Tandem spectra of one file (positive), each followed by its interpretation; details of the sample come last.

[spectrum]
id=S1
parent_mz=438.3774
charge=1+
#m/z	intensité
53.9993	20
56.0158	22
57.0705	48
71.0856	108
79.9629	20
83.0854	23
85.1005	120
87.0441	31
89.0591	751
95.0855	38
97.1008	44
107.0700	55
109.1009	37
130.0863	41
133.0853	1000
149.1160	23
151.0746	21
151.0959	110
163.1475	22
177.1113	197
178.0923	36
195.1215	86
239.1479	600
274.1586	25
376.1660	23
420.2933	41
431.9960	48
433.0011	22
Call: Ion C23H52NO6+, likely [M+NH4]+ of C23H48O6; structure open. Likely class: Organooxygen compounds. Confidence 0.94. Retention time: 10.4 min.
Structure candidates for C23H48O6 [M+NH4]+, most likely first: 2-[2-[2-[2-(2-tridecoxyethoxy)ethoxy]ethoxy]ethoxy]ethanol, CCCCCCCCCCCCCOCCOCCOCCOCCOCCO, p=0.22 | CCCCCCCCCCCC(C)OCCOCCOCCOCCOCCO (in silico), p=0.05 | other, p=0.73
Peak formulas, by exact mass: 239.1479 C10H23O6+ (C13H29N lost) | 195.1215 C8H19O5+ | 151.0959 C6H15O4+ | 107.0700 C4H11O3+ | 97.1008 C7H13+ | 85.1005 C6H13+ | 71.0856 C5H11+ | 57.0705 C4H9+

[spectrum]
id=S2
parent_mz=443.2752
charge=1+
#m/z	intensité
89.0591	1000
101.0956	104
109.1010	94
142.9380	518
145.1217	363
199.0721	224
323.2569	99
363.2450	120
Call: Ion C20H44O8P+, likely [M+H]+ of C20H43O8P; structure open. Confidence 0.92. Retention time: 9.6 min.
Structure candidates for C20H43O8P [M+H]+, most likely first: CCCCOCCOCCOP(=O)(OCCOCCCC)OCCOCCCC (in silico), p=0.09 | CCCCOCCOCCOP(=O)(OCCCC)OCCOCCOCCCC (in silico), p=0.08 | other, p=0.83
Peak formulas, by exact mass: 199.0721 C6H16O5P+ | 145.1217 C8H17O2+ | 109.1010 C8H13+ | 101.0956 C6H13O+ | 89.0591 C4H9O2+

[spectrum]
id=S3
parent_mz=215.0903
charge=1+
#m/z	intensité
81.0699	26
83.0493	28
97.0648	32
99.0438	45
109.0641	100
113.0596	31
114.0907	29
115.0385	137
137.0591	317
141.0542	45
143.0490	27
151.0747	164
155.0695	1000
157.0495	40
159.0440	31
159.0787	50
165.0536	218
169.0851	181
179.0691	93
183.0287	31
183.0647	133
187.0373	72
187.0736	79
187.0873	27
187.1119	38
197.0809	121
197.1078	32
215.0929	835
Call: Ion C10H15O5+, likely [M+H]+ of C10H14O5; structure open. Confidence 0.82. Retention time: 2.7 min.
Peak formulas, by exact mass: 215.0929 C10H15O5+ precursor | 183.0647 C9H11O4+ (CH4O lost) | 179.0691 C10H11O3+ (2 H2O lost) | 169.0851 C9H13O3+ (CH2O2 lost) | 165.0536 C9H9O3+ (CH6O2 lost) | 155.0695 C8H11O3+ (C2H4O2 lost) | 151.0747 C9H11O2+ (CH2O2 + H2O lost) | 141.0542 C7H9O3+ (C3H6O2 lost) | 137.0591 C8H9O2+ (C2H6O3 lost) | 115.0385 C5H7O3+ (C5H8O2 lost) | 109.0641 C7H9O+ (C3H6O4 lost) | 99.0438 C5H7O2+ (C5H8O3 lost)

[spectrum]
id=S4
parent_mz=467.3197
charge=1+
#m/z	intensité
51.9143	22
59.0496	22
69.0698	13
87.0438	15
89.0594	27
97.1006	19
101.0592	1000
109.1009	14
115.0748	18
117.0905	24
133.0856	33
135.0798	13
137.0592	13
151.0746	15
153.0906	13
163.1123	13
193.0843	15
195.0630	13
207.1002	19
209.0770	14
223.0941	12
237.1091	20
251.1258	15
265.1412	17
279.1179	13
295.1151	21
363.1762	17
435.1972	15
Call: Composition C23H47O9+; not identified further. Confidence 0.98. Retention time: 8.0 min.
Peak formulas, by exact mass: 101.0592 C5H9O2+

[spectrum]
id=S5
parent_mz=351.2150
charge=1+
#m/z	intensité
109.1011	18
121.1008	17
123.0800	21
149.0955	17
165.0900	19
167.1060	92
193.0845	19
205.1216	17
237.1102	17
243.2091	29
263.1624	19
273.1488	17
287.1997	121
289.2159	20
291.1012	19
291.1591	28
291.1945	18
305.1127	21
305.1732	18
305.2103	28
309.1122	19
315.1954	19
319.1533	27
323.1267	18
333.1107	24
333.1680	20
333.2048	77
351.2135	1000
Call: Composition C20H31O5+; not identified further. Confidence 0.99. Retention time: 7.6 min.
Peak formulas, by exact mass: 351.2135 C20H31O5+ precursor | 333.2048 C20H29O4+ (H2O lost) | 305.2103 C19H29O3+ (CH2O2 lost) | 305.1732 C18H25O4+ (C2H6O lost) | 291.1945 C18H27O3+ (C2H4O2 lost) | 287.1997 C19H27O2+ (CH2O2 + H2O lost) | 263.1624 C16H23O3+ (C4H8O2 lost) | 243.2091 C18H27+ (C2H4O5 lost) | 237.1102 C13H17O4+ (C7H14O lost) | 205.1216 C13H17O2+ (C7H14O3 lost) | 193.0845 C11H13O3+ (C9H18O2 lost) | 167.1060 C10H15O2+ (C10H16O3 lost) | 165.0900 C10H13O2+ (C10H18O3 lost) | 149.0955 C10H13O+ | 123.0800 C8H11O+ | 121.1008 C9H13+ | 109.1011 C8H13+

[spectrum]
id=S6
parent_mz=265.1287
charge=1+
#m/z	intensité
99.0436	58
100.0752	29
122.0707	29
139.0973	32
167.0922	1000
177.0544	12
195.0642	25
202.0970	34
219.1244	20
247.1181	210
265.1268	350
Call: Ion C12H17N4O3+, likely [M+H]+ of C12H16N4O3; structure open. Confidence 0.74. Retention time: 1.0 min.
Peak formulas, by exact mass: 265.1268 C12H17N4O3+ precursor | 247.1181 C12H15N4O2+ (H2O lost) | 167.0922 C7H11N4O+ (C5H6O2 lost) | 99.0436 C5H7O2+ (C7H10N4O lost)

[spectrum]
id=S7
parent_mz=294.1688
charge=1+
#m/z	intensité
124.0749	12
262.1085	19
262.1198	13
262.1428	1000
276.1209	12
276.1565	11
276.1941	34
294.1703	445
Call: Composition C16H24NO4+; not identified further. Confidence 0.98. Retention time: 5.0 min.
Peak formulas, by exact mass: 294.1703 C16H24NO4+ precursor | 262.1428 C15H20NO3+ (CH4O lost)

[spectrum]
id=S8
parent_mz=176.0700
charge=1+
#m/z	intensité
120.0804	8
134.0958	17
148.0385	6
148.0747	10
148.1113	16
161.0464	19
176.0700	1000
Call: Composition C10H10NO2+; not identified further. Confidence 0.93. Retention time: 1.7 min.
Peak formulas, by exact mass: 176.0700 C10H10NO2+ precursor | 161.0464 C9H7NO2+• | 148.0747 C9H10NO+ (CO lost) | 148.0385 C8H6NO2+ (C2H4 lost) | 120.0804 C8H10N+ (C2O2 lost)

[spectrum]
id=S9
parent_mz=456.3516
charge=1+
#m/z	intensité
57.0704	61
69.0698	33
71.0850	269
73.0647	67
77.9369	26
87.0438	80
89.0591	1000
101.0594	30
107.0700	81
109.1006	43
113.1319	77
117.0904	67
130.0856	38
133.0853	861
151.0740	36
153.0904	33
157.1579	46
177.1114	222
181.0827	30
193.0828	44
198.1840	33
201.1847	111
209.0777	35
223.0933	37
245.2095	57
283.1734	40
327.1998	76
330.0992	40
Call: Ion C22H50NO8+, likely [M+NH4]+ of C22H46O8; structure open. Likely class: Organooxygen compounds. Confidence 0.96. Retention time: 8.6 min.
Structure candidates for C22H46O8 [M+NH4]+, most likely first: CCCCCCCCOCCOCCOCCOCCOCCOCCOCCO, p=0.47 | CCCCC(CC)COCCOCCOCCOCCOCCOCCOCCO, p=0.09 | other, p=0.44
Peak formulas, by exact mass: 327.1998 C14H31O8+ (C8H19N lost) | 245.2095 C14H29O3+ | 201.1847 C12H25O2+ | 177.1114 C8H17O4+ | 157.1579 C10H21O+ | 133.0853 C6H13O3+ | 117.0904 C6H13O2+ | 113.1319 C8H17+ | 109.1006 C8H13+ | 107.0700 C4H11O3+ | 89.0591 C4H9O2+ | 87.0438 C4H7O2+ | 73.0647 C4H9O+ | 71.0850 C5H11+ | 57.0704 C4H9+

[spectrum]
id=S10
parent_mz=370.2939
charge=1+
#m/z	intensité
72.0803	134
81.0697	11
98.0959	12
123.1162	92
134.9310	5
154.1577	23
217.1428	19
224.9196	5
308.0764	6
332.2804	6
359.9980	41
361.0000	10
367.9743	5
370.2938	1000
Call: Composition C21H40NO4+; not identified further. Confidence 1.00. Retention time: 6.7 min.
Peak formulas, by exact mass: 370.2938 C21H40NO4+ precursor | 217.1428 C11H21O4+ (C10H19N lost) | 154.1577 C10H20N+ | 123.1162 C9H15+ | 98.0959 C6H12N+ | 81.0697 C6H9+ | 72.0803 C4H10N+

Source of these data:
Source given for the study: environmental samples
Instrument: LTQ Orbitrap Elite
Study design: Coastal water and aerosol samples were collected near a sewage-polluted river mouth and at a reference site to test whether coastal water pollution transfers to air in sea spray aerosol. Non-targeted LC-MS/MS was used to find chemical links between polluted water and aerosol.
Material: sea spray aerosol on filter
Project: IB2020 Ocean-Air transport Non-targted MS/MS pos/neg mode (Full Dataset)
